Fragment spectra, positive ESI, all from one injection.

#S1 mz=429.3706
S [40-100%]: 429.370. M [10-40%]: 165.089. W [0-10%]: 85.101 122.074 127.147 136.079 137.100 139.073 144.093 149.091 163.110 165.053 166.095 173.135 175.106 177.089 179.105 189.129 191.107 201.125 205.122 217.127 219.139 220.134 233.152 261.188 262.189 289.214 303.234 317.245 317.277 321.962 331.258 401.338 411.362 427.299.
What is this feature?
The ion is C29H49O2+. Class: Prenol lipids. RT = 774 s.
Annotated peaks: 85.101: C6H13+; 139.073: C8H11O2+; 163.110: C11H15O+; 165.089: C10H13O2+; 177.089: C11H13O2+; 179.105: C11H15O2+; 189.129: C13H17O+; 191.107: C12H15O2+; 201.125: C14H17O+; 205.122: C13H17O2+; 219.139: C14H19O2+; 233.152: C15H21O2+; 289.214: C19H29O2+; 317.245: C21H33O2+; 331.258: C22H35O2+ loss of C7H14; 401.338: C27H45O2+ loss of C2H4; 411.362: C29H47O+ loss of H2O; 429.370: C29H49O2+ precursor
Possible structures for C29H48O2 [M+H]+ (probability): Cc1c(C)c2c(c(C)c1O)CCC(C)(C=CCC(C)CCCC(C)CCCC(C)C)O2: 0.26; other: 0.74

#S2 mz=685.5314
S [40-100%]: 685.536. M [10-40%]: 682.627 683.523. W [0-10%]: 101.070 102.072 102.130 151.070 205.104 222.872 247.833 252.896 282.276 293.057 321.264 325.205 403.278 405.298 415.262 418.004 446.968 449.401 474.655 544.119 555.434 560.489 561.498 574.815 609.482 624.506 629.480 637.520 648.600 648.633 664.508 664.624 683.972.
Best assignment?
No annotation. RT = 823 s

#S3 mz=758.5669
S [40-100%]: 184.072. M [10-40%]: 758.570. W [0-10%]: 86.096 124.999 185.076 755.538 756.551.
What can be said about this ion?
Fragments are those of a phosphatidylcholine. Mass fits PC 34:2, C42H80NO8P, as [M+H]+. Sum composition; the individual chains are not resolved. RT = 701 s.
Annotated peaks: 184.072: C5H15NO4P+; 758.570: C42H81NO8P+ precursor

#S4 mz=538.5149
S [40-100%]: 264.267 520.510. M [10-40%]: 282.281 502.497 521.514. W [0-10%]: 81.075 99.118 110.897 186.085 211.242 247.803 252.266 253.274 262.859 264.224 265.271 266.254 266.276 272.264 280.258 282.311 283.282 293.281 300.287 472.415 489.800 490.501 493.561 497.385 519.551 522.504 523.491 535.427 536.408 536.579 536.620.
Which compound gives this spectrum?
Lipid: Cer 18:1;O2/16:0 (C34H67NO3, [M+H]+). Double-bond positions are not determined. RT = 827 s.
Annotated peaks: 252.266: C17H34N+; 264.267: C18H34N+; 282.281: C18H36NO+; 490.501: C33H64NO+ loss of CH4O2; 502.497: C34H64NO+ loss of 2 H2O; 520.510: C34H66NO2+ loss of H2O

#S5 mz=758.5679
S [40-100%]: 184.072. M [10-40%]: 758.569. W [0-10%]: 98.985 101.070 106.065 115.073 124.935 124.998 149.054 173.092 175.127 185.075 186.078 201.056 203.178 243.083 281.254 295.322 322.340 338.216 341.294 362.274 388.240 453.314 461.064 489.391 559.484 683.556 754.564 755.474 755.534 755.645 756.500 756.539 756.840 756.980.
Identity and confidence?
PC 34:2, C42H80NO8P, [M+H]+; phosphatidylcholine by its class-specific fragments. Only the total of carbons and double bonds is known. RT = 745 s.
Annotated peaks: 184.072: C5H15NO4P+; 758.569: C42H81NO8P+ precursor

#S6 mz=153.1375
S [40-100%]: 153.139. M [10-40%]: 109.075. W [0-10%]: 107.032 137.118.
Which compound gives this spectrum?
The ion is C9H17N2+. RT = 719 s.
Annotated peaks: 109.075: C6H9N2+ loss of C3H8; 153.139: C9H17N2+ precursor

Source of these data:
Organism: Mus musculus
Mass spectrometer: maXis
Study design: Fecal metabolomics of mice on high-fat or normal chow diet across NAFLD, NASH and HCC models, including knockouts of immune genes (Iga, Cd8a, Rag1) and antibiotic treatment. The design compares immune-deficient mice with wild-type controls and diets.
This injection: time: 5 months; antibiotics: none; strain: FVB; material: feces; extract: ethanol-water (9:1); method: reverse phase C18, ESI positive, maXis Impact HD; treatment: high-fat diet; genotype: Iga knockout; health: FVB, NASH driven HCC, no IgA
Title: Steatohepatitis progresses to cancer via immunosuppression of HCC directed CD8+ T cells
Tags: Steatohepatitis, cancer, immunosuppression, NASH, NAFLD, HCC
